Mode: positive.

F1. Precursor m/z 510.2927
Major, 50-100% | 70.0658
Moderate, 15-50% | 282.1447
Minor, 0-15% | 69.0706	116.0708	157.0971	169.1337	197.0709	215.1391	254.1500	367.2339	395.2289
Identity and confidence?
Likely formula C24H39N5O7 ([M+H]+, ion C24H40N5O7+). Class: Polypeptides. (p = 0.98). CE 30.
Candidates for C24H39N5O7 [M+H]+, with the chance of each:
- CCC(C)C(NC(=O)C1CCCN1C(=O)C(CO)NC(=O)C1CCCN1)C(=O)N1CCCC1C(=O)O (in silico): 16%
- CCC(C)C(NC(=O)C1CCCN1C(=O)C1CCCN1C(=O)C(N)CO)C(=O)N1CCCC1C(=O)O (in silico): 5%
- other: 79%
Peaks:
- 70.0658: C4H8N+
- 116.0708: C5H10NO2+
- 282.1447: C13H20N3O4+
- 367.2339: C18H31N4O4+
- 395.2289: C19H31N4O5+

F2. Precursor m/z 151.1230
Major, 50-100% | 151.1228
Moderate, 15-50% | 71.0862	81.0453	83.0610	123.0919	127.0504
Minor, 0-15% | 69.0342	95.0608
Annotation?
Likely formula C9H14N2 ([M+H]+, ion C9H15N2+). (p = 0.92). CE 30.
Candidates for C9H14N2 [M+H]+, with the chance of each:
- Pentylpyrazine, CCCCCc1cnccn1: 20%
- 4,5,6,7,8,9-hexahydro-1H-cycloocta[d]imidazole, c1nc2c([nH]1)CCCCCC2: 4%
- other: 76%
Peaks:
- 71.0862: C5H11+
- 81.0453: C4H5N2+
- 83.0610: C4H7N2+
- 95.0608: C5H7N2+
- 123.0919: C7H11N2+
- 151.1228: C9H15N2+ (precursor)

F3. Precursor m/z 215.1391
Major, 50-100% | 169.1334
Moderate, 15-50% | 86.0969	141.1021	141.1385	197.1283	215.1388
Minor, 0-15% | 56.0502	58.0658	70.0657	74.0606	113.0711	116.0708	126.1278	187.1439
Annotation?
Ion formula C10H19N2O3+; adduct and structure open. (p = 1.00). CE 30.
Peaks:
- 56.0502: C3H6N+
- 58.0658: C3H8N+
- 70.0657: C4H8N+
- 74.0606: C3H8NO+
- 86.0969: C5H12N+
- 113.0711: C5H9N2O+
- 116.0708: C5H10NO2+
- 126.1278: C8H16N+
- 141.1021: C7H13N2O+
- 141.1385: C8H17N2+
- 169.1334: C9H17N2O+
- 187.1439: C9H19N2O2+
- 197.1283: C10H17N2O2+
- 215.1388: C10H19N2O3+ (precursor)

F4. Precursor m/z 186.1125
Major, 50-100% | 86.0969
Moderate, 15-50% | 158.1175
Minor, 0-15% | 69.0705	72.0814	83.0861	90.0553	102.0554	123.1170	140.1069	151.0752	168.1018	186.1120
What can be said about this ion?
Ion formula C9H16NO3+; adduct and structure open. (p = 1.00). CE 30.
Peaks:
- 69.0705: C5H9+
- 86.0969: C5H12N+
- 158.1175: C8H16NO2+
- 186.1120: C9H16NO3+ (precursor)

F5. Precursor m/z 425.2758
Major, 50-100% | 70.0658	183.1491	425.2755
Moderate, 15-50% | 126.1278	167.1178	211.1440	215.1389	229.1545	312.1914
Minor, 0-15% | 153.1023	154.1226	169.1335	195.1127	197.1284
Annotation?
Likely formula C21H36N4O5 ([M+H]+, ion C21H37N4O5+). Class: Polypeptides. (p = 0.98). CE 30.
Peaks:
- 70.0658: C4H8N+
- 126.1278: C8H16N+
- 153.1023: C8H13N2O+
- 154.1226: C9H16NO+
- 167.1178: C9H15N2O+
- 169.1335: C9H17N2O+
- 183.1491: C10H19N2O+
- 195.1127: C10H15N2O2+
- 197.1284: C10H17N2O2+
- 211.1440: C11H19N2O2+
- 215.1389: C10H19N2O3+
- 229.1545: C11H21N2O3+
- 312.1914: C15H26N3O4+
- 425.2755: C21H37N4O5+ (precursor)

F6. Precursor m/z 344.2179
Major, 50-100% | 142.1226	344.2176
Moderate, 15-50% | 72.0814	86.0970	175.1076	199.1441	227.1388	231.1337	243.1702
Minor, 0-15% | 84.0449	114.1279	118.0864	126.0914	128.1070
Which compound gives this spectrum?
Ion formula C16H30N3O5+; adduct and structure open. (p = 0.96). CE 30.
Peaks:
- 72.0814: C4H10N+
- 84.0449: C4H6NO+
- 86.0970: C5H12N+
- 114.1279: C7H16N+
- 118.0864: C5H12NO2+
- 126.0914: C7H12NO+
- 128.1070: C7H14NO+
- 142.1226: C8H16NO+
- 175.1076: C7H15N2O3+
- 199.1441: C10H19N2O2+
- 227.1388: C11H19N2O3+
- 231.1337: C10H19N2O4+
- 243.1702: C12H23N2O3+
- 344.2176: C16H30N3O5+ (precursor)

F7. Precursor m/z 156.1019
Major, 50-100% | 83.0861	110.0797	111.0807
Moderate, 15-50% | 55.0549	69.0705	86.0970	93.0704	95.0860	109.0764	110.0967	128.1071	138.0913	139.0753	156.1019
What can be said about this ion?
Ion formula C8H14NO2+; adduct and structure open. May be an in-source fragment. (p = 1.00). CE 30.
Peaks:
- 55.0549: C4H7+
- 69.0705: C5H9+
- 83.0861: C6H11+
- 86.0970: C5H12N+
- 93.0704: C7H9+
- 95.0860: C7H11+
- 110.0967: C7H12N+
- 111.0807: C7H11O+
- 128.1071: C7H14NO+
- 138.0913: C8H12NO+
- 139.0753: C8H11O2+
- 156.1019: C8H14NO2+ (precursor)

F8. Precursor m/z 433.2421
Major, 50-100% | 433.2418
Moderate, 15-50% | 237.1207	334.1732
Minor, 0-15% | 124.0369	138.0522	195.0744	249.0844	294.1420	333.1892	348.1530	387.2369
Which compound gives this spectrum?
Likely formula C20H34N4O5 ([M+Na]+, ion C20H34N4NaO5+). (p = 0.90). CE 30.
Peaks:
- 237.1207: C10H18N2NaO3+
- 294.1420: C12H21N3NaO4+
- 334.1732: C15H25N3NaO4+
- 433.2418: C20H34N4NaO5+ (precursor)

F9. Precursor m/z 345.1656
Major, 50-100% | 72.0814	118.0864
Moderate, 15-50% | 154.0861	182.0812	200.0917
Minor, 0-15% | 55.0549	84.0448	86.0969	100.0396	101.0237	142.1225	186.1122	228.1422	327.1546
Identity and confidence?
Likely formula C15H24N2O7 ([M+H]+, ion C15H25N2O7+). (p = 1.00). CE 30.
Candidates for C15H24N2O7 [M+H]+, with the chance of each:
- CC(C)C(NC(=O)C(NC(=O)C(=O)CCC(=O)O)C(C)C)C(=O)O (in silico): 19%
- other: 81%
Peaks:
- 55.0549: C4H7+
- 72.0814: C4H10N+
- 86.0969: C5H12N+
- 100.0396: C4H6NO2+
- 101.0237: C4H5O3+
- 118.0864: C5H12NO2+
- 154.0861: C8H12NO2+
- 182.0812: C9H12NO3+
- 186.1122: C9H16NO3+
- 200.0917: C9H14NO4+

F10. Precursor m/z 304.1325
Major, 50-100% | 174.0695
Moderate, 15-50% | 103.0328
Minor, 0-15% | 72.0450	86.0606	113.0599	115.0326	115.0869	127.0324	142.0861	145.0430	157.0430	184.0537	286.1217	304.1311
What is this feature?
Likely formula C12H21N3O4S ([M+H]+, ion C12H22N3O4S+). (p = 0.97). CE 30.
Peaks:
- 86.0606: C4H8NO+
- 103.0328: C3H7N2S+
- 145.0430: C5H9N2OS+
- 157.0430: C6H9N2OS+
- 174.0695: C6H12N3OS+
- 286.1217: C12H20N3O3S+
- 304.1311: C12H22N3O4S+ (precursor)

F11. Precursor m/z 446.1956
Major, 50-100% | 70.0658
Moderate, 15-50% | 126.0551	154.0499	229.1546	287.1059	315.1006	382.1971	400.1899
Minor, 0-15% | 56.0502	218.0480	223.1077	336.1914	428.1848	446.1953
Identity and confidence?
Likely formula C19H31N3O7S ([M+H]+, ion C19H32N3O7S+). (p = 0.90). CE 30.
Peaks:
- 56.0502: C3H6N+
- 70.0658: C4H8N+
- 126.0551: C6H8NO2+
- 154.0499: C7H8NO3+
- 218.0480: C8H12NO4S+
- 223.1077: C11H15N2O3+
- 229.1546: C11H21N2O3+
- 287.1059: C12H19N2O4S+
- 315.1006: C13H19N2O5S+
- 336.1914: C17H26N3O4+
- 382.1971: C18H28N3O6+
- 400.1899: C18H30N3O5S+
- 428.1848: C19H30N3O6S+
- 446.1953: C19H32N3O7S+ (precursor)

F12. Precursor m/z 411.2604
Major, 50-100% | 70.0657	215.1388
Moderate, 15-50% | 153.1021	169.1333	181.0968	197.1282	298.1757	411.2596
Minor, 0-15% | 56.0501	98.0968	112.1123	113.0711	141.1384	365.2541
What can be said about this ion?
Ion formula C20H35N4O5+; adduct and structure open. Class: Polypeptides. (p = 1.00). CE 30.
Peaks:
- 56.0501: C3H6N+
- 70.0657: C4H8N+
- 98.0968: C6H12N+
- 112.1123: C7H14N+
- 113.0711: C5H9N2O+
- 141.1384: C8H17N2+
- 153.1021: C8H13N2O+
- 169.1333: C9H17N2O+
- 181.0968: C9H13N2O2+
- 197.1282: C10H17N2O2+
- 215.1388: C10H19N2O3+
- 298.1757: C14H24N3O4+
- 365.2541: C19H33N4O3+
- 411.2596: C20H35N4O5+ (precursor)

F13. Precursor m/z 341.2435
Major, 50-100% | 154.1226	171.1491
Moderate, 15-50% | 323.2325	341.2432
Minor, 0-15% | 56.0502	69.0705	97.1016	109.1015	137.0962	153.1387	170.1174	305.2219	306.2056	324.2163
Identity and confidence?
Likely formula C18H32N2O4 ([M+H]+, ion C18H33N2O4+). (p = 0.87). CE 30.
Peaks:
- 56.0502: C3H6N+
- 109.1015: C8H13+
- 153.1387: C9H17N2+
- 154.1226: C9H16NO+
- 171.1491: C9H19N2O+
- 305.2219: C18H29N2O2+
- 323.2325: C18H31N2O3+
- 341.2432: C18H33N2O4+ (precursor)

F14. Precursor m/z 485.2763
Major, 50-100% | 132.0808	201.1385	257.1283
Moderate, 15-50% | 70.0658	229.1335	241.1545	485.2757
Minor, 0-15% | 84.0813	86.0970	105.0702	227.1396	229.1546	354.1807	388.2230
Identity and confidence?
Likely formula C26H36N4O5 ([M+H]+, ion C26H37N4O5+). (p = 0.92). CE 30.
Peaks:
- 70.0658: C4H8N+
- 84.0813: C5H10N+
- 132.0808: C9H10N+
- 201.1385: C13H17N2+
- 229.1335: C14H17N2O+
- 241.1545: C12H21N2O3+
- 257.1283: C15H17N2O2+
- 388.2230: C21H30N3O4+
- 485.2757: C26H37N4O5+ (precursor)

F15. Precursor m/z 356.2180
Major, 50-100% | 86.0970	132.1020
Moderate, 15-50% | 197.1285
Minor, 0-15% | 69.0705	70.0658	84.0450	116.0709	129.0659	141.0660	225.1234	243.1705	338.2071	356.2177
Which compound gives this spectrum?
Ion formula C17H30N3O5+; adduct and structure open. (p = 1.00). CE 30.
Peaks:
- 84.0450: C4H6NO+
- 86.0970: C5H12N+
- 129.0659: C5H9N2O2+
- 132.1020: C6H14NO2+
- 197.1285: C10H17N2O2+
- 225.1234: C11H17N2O3+
- 356.2177: C17H30N3O5+ (precursor)

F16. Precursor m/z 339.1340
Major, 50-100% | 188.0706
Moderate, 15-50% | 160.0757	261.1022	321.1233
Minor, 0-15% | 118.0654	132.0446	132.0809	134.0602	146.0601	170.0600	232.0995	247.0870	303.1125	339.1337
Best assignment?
Likely formula C19H18N2O4 ([M+H]+, ion C19H19N2O4+). (p = 0.88). CE 30.
Peaks:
- 118.0654: C8H8N+
- 132.0446: C8H6NO+
- 132.0809: C9H10N+
- 134.0602: C8H8NO+
- 146.0601: C9H8NO+
- 160.0757: C10H10NO+
- 170.0600: C11H8NO+
- 188.0706: C11H10NO2+
- 247.0870: C16H11N2O+
- 261.1022: C17H13N2O+
- 303.1125: C19H15N2O2+
- 321.1233: C19H17N2O3+
- 339.1337: C19H19N2O4+ (precursor)

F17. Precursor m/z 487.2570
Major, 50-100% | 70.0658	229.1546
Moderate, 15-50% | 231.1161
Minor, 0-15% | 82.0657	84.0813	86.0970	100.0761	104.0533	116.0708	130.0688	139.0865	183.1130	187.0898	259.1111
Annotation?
Ion formula C25H35N4O6+; adduct and structure open. (p = 0.99). CE 30.
Peaks:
- 70.0658: C4H8N+
- 86.0970: C5H12N+
- 100.0761: C5H10NO+
- 116.0708: C5H10NO2+
- 139.0865: C7H11N2O+
- 183.1130: C9H15N2O2+
- 229.1546: C11H21N2O3+
- 231.1161: C18H15+
- 259.1111: C19H15O+

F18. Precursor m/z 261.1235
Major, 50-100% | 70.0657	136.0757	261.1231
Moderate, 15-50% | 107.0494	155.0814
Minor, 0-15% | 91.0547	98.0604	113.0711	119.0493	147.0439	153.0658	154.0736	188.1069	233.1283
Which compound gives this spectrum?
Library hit: cyclo(tyrosyl-prolyl); C14H16N2O3; [M+H]+; C1(=O)C(Cc2ccc(O)cc2)N=C(O)C2CCCN12. No standard was run, so an isomer is possible. CE 30.
Peaks:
- 70.0657: C4H8N+ pyrrolinium (proline/pyrrolidine immonium)
- 98.0604: C5H8NO+
- 107.0494: C7H7O+ hydroxybenzyl
- 113.0711: C5H9N2O+
- 119.0493: C8H7O+
- 136.0757: C8H10NO+ tyrosine immonium
- 147.0439: C9H7O2+
- 155.0814: C7H11N2O2+ from *C1N=C(O)C2CCCN2C1=O
- 188.1069: C12H14NO+
- 233.1283: C13H17N2O2+
- 261.1231: C14H17N2O3+ (precursor)

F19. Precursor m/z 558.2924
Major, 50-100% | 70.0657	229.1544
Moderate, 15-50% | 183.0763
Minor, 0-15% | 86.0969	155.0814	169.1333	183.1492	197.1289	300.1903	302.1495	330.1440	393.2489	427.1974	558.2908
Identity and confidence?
Likely formula C28H39N5O7 ([M+H]+, ion C28H40N5O7+). (p = 0.94). CE 30.
Peaks:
- 70.0657: C4H8N+
- 155.0814: C7H11N2O2+
- 183.0763: C8H11N2O3+
- 229.1544: C11H21N2O3+
- 302.1495: C16H20N3O3+
- 427.1974: C22H27N4O5+
- 558.2908: C28H40N5O7+ (precursor)

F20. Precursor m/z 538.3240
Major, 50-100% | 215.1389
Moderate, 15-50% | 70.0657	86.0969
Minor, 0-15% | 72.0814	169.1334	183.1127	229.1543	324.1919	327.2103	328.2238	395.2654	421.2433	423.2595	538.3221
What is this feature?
Likely formula C26H43N5O7 ([M+H]+, ion C26H44N5O7+). (p = 0.98). CE 30.
Peaks:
- 70.0657: C4H8N+
- 86.0969: C5H12N+
- 169.1334: C9H17N2O+
- 215.1389: C10H19N2O3+
- 328.2238: C16H30N3O4+
- 538.3221: C26H44N5O7+ (precursor)

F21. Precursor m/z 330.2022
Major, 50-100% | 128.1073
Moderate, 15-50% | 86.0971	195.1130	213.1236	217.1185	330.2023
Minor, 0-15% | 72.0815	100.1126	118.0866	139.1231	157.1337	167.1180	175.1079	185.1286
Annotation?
Likely formula C15H27N3O5 ([M+H]+, ion C15H28N3O5+). (p = 0.86). CE 30.
Peaks:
- 72.0815: C4H10N+
- 86.0971: C5H12N+
- 100.1126: C6H14N+
- 118.0866: C5H12NO2+
- 128.1073: C7H14NO+
- 139.1231: C8H15N2+
- 157.1337: C8H17N2O+
- 167.1180: C9H15N2O+
- 175.1079: C7H15N2O3+
- 185.1286: C9H17N2O2+
- 195.1130: C10H15N2O2+
- 213.1236: C10H17N2O3+
- 217.1185: C9H17N2O4+
- 330.2023: C15H28N3O5+ (precursor)

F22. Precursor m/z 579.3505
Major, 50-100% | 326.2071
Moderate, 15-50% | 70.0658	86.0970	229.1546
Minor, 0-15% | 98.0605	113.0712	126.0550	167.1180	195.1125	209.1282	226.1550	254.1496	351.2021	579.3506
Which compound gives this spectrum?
Likely formula C28H46N6O7 ([M+H]+, ion C28H47N6O7+). (p = 0.95). CE 30.
Peaks:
- 70.0658: C4H8N+
- 86.0970: C5H12N+
- 113.0712: C5H9N2O+
- 126.0550: C6H8NO2+
- 226.1550: C11H20N3O2+
- 229.1546: C11H21N2O3+
- 254.1496: C12H20N3O3+
- 326.2071: C16H28N3O4+
- 579.3506: C28H47N6O7+ (precursor)

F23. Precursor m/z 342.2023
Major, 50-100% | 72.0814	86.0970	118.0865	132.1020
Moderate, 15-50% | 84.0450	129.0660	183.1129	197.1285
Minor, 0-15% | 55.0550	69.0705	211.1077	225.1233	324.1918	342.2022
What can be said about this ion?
Ion formula C16H28N3O5+; adduct and structure open. (p = 1.00). CE 30.
Candidates, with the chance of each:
- Glu-Ile-Val, CCC(C)C(NC(=O)C(N)CCC(=O)O)C(=O)NC(C(=O)O)C(C)C as [M+H-H2O]+: 11%
- CCC(C)C(NC(=O)C1CCC(=O)N1)C(=O)NC(C(=O)O)C(C)C as [M+H]+ (in silico): 9%
- other: 80%
Peaks:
- 55.0550: C4H7+
- 69.0705: C5H9+
- 72.0814: C4H10N+
- 84.0450: C4H6NO+
- 86.0970: C5H12N+
- 118.0865: C5H12NO2+
- 129.0660: C5H9N2O2+
- 132.1020: C6H14NO2+
- 183.1129: C9H15N2O2+
- 197.1285: C10H17N2O2+
- 211.1077: C10H15N2O3+
- 225.1233: C11H17N2O3+
- 342.2022: C16H28N3O5+ (precursor)

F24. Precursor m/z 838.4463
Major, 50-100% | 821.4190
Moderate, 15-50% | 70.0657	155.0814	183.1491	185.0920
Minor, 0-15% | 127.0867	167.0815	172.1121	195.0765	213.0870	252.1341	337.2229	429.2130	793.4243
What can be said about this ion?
Likely formula C41H56N8O10 ([M+NH4]+, ion C41H60N9O10+). (p = 0.96). CE 30.
Peaks:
- 70.0657: C4H8N+
- 127.0867: C6H11N2O+
- 155.0814: C7H11N2O2+
- 167.0815: C8H11N2O2+
- 172.1121: C12H14N+
- 183.1491: C10H19N2O+
- 185.0920: C8H13N2O3+
- 195.0765: C9H11N2O3+
- 213.0870: C9H13N2O4+
- 252.1341: C12H18N3O3+
- 793.4243: C40H57N8O9+
- 821.4190: C41H57N8O10+

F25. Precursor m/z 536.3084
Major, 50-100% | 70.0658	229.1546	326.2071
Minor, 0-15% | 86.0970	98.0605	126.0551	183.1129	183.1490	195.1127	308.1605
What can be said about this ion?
Likely formula C26H41N5O7 ([M+H]+, ion C26H42N5O7+). (p = 1.00). CE 30.
Candidates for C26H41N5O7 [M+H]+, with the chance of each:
- CC(C)CC(NC(=O)C1CCCN1C(=O)C1CCCN1C(=O)C(NC(=O)C1CCC(=O)N1)C(C)C)C(=O)O (in silico): 8%
- CCC(C)C(NC(=O)C1CCCN1C(=O)C1CCCN1C(=O)C(NC(=O)C1CCC(=O)N1)C(C)C)C(=O)O (in silico): 5%
- other: 87%
Peaks:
- 70.0658: C4H8N+
- 126.0551: C6H8NO2+
- 229.1546: C11H21N2O3+
- 326.2071: C16H28N3O4+

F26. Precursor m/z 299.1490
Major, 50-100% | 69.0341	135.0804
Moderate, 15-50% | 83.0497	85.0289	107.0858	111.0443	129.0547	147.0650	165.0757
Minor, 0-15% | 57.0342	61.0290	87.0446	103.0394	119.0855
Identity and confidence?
Likely formula C15H22O6 ([M+H]+, ion C15H23O6+). (p = 0.98). CE 30.
Candidates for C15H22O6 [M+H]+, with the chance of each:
- Cc1ccc(C2OCC(O)C(C(O)C(O)CO)O2)cc1C: 14%
- Cc1ccc(C2OC(CO)C(O)C(C(O)CO)O2)cc1C: 11%
- Cc1ccc(C2OCC(O)C(C(O)C(O)CO)O2)c(C)c1: 5%
- other: 70%
Peaks:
- 57.0342: C3H5O+
- 61.0290: C2H5O2+
- 69.0341: C4H5O+
- 83.0497: C5H7O+
- 85.0289: C4H5O2+
- 87.0446: C4H7O2+
- 103.0394: C4H7O3+
- 107.0858: C8H11+
- 111.0443: C6H7O2+
- 119.0855: C9H11+
- 129.0547: C6H9O3+
- 135.0804: C9H11O+
- 147.0650: C6H11O4+
- 165.0757: C6H13O5+

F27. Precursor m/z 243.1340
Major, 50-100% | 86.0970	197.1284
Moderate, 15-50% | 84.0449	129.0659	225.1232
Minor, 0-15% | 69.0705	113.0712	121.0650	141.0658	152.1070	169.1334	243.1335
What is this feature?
Likely formula C11H18N2O4 ([M+H]+, ion C11H19N2O4+). (p = 0.84). CE 30.
Candidates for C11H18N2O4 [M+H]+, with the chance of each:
- 3-(5-butan-2-yl-3,6-dioxopiperazin-2-yl)propanoic acid, CCC(C)C1NC(=O)C(CCC(=O)O)NC1=O: 7%
- PyroglutamylIsoleucine, CCC(C)C(NC(=O)C1CCC(=O)N1)C(=O)O: 6%
- Pyroglutamylleucine, CC(C)CC(NC(=O)C1CCC(=O)N1)C(=O)O: 5%
- other: 82%
Peaks:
- 84.0449: C4H6NO+
- 86.0970: C5H12N+
- 129.0659: C5H9N2O2+
- 141.0658: C6H9N2O2+
- 197.1284: C10H17N2O2+
- 225.1232: C11H17N2O3+
- 243.1335: C11H19N2O4+ (precursor)

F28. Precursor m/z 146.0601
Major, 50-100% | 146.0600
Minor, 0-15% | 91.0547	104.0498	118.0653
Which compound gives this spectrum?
Ion formula C9H8NO+; adduct and structure open. (p = 1.00). CE 30.
Peaks:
- 91.0547: C7H7+
- 104.0498: C7H6N+
- 118.0653: C8H8N+
- 146.0600: C9H8NO+ (precursor)

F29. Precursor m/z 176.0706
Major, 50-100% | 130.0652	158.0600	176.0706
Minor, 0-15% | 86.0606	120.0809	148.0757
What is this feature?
Likely formula C10H9NO2 ([M+H]+, ion C10H10NO2+). (p = 0.95). CE 30.
Peaks:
- 130.0652: C9H8N+
- 148.0757: C9H10NO+
- 158.0600: C10H8NO+
- 176.0706: C10H10NO2+ (precursor)

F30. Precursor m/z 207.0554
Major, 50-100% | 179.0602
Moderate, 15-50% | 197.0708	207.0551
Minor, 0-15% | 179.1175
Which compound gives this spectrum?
C13H8N2O2, seen as [M+H-H2O]+; assigned to phenazine-1-carboxylic acid, O=C(O)c1cccc2nc3ccccc3nc12. (p = 0.96). CE 30.
Candidates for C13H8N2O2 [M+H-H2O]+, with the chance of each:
- phenazine-1-carboxylic acid, O=C(O)c1cccc2nc3ccccc3nc12: 96%
- other: 4%
Peaks:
- 179.0602: C12H7N2+
- 207.0551: C13H7N2O+ (precursor)

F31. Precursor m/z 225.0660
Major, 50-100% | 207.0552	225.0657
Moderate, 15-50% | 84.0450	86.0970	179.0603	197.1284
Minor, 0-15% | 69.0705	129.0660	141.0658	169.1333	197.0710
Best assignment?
C13H8N2O2, seen as [M+H]+; assigned to phenazine-1-carboxylic acid, O=C(O)c1cccc2nc3ccccc3nc12. (p = 0.97). CE 30.
Candidates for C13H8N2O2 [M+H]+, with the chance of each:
- phenazine-1-carboxylic acid, O=C(O)c1cccc2nc3ccccc3nc12: 97%
- other: 3%
Peaks:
- 179.0603: C12H7N2+
- 207.0552: C13H7N2O+
- 225.0657: C13H9N2O2+ (precursor)

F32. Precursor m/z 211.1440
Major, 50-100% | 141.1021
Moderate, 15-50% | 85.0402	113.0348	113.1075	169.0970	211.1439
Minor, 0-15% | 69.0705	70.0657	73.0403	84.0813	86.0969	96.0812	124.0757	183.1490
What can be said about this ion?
Likely formula C11H18N2O2 ([M+H]+, ion C11H19N2O2+). (p = 0.94). CE 30.
Candidates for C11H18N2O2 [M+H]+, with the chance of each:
- Cyclo(proline-leucine), CC(C)CC1NC(=O)C2CCCN2C1=O: 22%
- other: 78%
Peaks:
- 69.0705: C5H9+
- 70.0657: C4H8N+
- 85.0402: C3H5N2O+
- 86.0969: C5H12N+
- 96.0812: C6H10N+
- 113.0348: C4H5N2O2+
- 113.1075: C6H13N2+
- 141.1021: C7H13N2O+
- 169.0970: C8H13N2O2+
- 211.1439: C11H19N2O2+ (precursor)

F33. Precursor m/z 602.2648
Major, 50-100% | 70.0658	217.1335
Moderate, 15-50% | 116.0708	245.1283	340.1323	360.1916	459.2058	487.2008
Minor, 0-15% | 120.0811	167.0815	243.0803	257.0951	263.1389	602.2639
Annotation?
Likely formula C29H39N5O7S ([M+H]+, ion C29H40N5O7S+). (p = 0.99). CE 30.
Candidates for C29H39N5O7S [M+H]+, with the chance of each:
- CSCCC(NC(=O)C1CCC(=O)N1)C(=O)N1CCCC1C(=O)NC(Cc1ccccc1)C(=O)N1CCCC1C(=O)O (in silico): 21%
- other: 79%
Peaks:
- 70.0658: C4H8N+
- 116.0708: C5H10NO2+
- 167.0815: C8H11N2O2+
- 217.1335: C13H17N2O+
- 245.1283: C14H17N2O2+
- 263.1389: C14H19N2O3+
- 340.1323: C15H22N3O4S+
- 459.2058: C23H31N4O4S+
- 487.2008: C24H31N4O5S+
- 602.2639: C29H40N5O7S+ (precursor)
